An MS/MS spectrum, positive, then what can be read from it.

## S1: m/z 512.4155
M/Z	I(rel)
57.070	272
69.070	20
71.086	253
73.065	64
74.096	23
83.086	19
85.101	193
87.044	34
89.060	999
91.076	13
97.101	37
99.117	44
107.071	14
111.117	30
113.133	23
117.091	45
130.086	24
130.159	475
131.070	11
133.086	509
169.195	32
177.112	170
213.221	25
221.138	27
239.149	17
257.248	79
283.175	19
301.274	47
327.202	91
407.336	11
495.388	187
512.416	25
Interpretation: Ion formula probably C26H58NO8+. RT = 9.4 min.
Peaks: 512.416 C26H58NO8+ precursor; 495.388 C26H55O8+ loss of NH3; 327.202 C14H31O8+; 257.248 C16H33O2+; 177.112 C8H17O4+; 133.086 C6H13O3+; 117.091 C6H13O2+; 99.117 C7H15+; 89.060 C4H9O2+; 85.101 C6H13+; 73.065 C4H9O+; 71.086 C5H11+; 57.070 C4H9+

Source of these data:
Source given for the study: Cyanobacteria
MS platform: Q Exactive
Study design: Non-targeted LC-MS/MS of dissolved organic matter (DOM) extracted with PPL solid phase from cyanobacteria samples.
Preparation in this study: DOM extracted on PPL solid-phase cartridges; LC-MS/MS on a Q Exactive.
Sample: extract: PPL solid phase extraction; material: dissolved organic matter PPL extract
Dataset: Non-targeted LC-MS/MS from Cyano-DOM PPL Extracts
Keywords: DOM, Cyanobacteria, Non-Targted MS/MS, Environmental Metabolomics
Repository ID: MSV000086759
